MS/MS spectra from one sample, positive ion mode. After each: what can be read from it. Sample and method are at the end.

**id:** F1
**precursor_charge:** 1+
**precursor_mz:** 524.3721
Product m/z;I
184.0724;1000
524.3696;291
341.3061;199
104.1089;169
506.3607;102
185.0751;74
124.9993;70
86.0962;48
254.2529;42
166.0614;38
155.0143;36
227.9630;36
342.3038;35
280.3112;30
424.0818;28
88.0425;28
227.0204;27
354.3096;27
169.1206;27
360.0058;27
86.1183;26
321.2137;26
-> Fragment formulas: 341.3061 C21H41O3+, 184.0724 C5H15NO4P+. The ion is C26H55NO7P+. Likely class: Glycerophospholipids. Confidence 1.00. It comes off at 429 s.

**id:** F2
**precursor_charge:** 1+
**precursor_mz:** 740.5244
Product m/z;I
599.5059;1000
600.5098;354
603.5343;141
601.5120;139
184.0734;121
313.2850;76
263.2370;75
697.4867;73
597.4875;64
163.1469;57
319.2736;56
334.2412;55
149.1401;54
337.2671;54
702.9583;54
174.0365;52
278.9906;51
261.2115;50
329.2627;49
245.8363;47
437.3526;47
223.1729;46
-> The ion is C41H75NO8P+. Confidence 0.99. It comes off at 505 s.

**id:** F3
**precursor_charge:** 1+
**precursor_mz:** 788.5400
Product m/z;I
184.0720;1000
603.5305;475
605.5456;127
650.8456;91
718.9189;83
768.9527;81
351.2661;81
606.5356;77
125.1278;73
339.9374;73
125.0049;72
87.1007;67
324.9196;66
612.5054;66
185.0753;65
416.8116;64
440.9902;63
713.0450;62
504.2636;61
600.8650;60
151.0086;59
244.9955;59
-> PS 36:2, C42H78NO10P, [M+H]+; phosphatidylserine by its class-specific fragments. It comes off at 369 s.

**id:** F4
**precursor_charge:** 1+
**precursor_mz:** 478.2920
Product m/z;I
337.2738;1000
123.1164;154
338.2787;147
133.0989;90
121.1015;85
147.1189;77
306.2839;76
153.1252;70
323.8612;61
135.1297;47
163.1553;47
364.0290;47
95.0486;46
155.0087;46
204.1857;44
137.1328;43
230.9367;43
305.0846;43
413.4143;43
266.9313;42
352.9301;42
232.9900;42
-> lysophosphatidylethanolamine; LPE 18:2; C23H44NO7P; [M+H]+. It comes off at 373 s.

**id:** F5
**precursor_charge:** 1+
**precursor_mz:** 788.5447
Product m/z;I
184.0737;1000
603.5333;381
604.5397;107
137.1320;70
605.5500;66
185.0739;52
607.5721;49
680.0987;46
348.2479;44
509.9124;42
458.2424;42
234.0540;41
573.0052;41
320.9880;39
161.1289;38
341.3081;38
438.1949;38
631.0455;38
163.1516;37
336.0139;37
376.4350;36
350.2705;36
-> PS 36:2, C42H78NO10P, [M+H]+; phosphatidylserine by its class-specific fragments. It comes off at 391 s.

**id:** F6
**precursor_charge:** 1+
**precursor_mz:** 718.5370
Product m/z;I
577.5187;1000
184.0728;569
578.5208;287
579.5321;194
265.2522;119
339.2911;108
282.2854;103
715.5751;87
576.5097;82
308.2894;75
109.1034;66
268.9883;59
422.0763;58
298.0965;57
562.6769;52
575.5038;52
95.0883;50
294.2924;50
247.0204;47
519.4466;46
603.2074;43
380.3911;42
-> The ion is C39H77NO8P+. Likely class: Glycerophospholipids. Confidence 1.00. It comes off at 528 s.

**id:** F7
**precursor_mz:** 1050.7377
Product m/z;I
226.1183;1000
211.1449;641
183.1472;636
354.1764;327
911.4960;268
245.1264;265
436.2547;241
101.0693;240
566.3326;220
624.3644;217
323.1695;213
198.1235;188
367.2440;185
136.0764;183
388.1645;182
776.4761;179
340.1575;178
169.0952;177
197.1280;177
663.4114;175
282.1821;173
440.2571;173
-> Unknown. It comes off at 325 s.

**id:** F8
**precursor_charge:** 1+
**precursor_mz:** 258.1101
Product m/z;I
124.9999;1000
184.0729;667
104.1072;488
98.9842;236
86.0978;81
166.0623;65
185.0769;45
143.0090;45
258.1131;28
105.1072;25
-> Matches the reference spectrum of Glycero-3-phosphocholine. Formula C8H20NO6P, ion [M+H]+, structure C[N+](C)(C)CCOP(=O)([O-])OCC(O)CO. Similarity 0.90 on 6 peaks. It comes off at 19 s.

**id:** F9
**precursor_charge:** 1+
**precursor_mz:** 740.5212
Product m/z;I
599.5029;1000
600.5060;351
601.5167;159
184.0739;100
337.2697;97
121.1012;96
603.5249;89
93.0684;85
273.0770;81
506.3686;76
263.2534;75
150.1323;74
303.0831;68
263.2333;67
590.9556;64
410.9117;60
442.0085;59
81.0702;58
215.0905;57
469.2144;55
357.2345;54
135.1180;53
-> The ion is C41H75NO8P+. Confidence 1.00. It comes off at 474 s.

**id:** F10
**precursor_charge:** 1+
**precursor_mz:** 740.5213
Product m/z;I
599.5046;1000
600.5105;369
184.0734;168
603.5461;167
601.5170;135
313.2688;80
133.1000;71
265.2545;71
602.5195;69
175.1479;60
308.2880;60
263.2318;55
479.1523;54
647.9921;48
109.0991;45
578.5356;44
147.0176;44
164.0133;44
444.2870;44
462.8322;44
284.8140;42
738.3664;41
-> Fragment formulas: 599.5046 C39H67O4+, 184.0734 C5H15NO4P+. The ion is C41H75NO8P+. Confidence 1.00. It comes off at 508 s.

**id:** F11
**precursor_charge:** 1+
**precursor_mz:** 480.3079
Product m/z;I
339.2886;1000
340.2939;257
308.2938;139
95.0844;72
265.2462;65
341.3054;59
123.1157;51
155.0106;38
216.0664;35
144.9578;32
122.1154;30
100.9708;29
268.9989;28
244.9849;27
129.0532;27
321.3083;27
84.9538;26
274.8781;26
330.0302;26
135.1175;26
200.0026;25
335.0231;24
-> Main product ions: 339.2886 C21H39O3+, 308.2938 C20H38NO+. [M+H]+ of LPE 18:1, C23H46NO7P (rule-based lipid annotation). It comes off at 400 s.

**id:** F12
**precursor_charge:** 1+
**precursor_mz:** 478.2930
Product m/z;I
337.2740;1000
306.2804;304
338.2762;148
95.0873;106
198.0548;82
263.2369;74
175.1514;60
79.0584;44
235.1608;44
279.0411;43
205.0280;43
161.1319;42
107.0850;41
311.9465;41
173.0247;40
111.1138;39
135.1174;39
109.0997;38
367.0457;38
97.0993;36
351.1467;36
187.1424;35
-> Fragments are those of a lysophosphatidylethanolamine. Mass fits LPE 18:2, C23H44NO7P, as [M+H]+. The chain is known only by its carbons and double bonds. It comes off at 379 s.

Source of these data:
Organism or sample type: Homo sapiens
Instrument: maXis
Study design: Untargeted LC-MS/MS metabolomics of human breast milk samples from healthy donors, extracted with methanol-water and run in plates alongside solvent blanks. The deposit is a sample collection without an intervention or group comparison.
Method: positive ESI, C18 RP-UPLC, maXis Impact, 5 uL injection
Extract: methanol-water (4:1)
Material: breast milk
Clinical group: healthy
Repository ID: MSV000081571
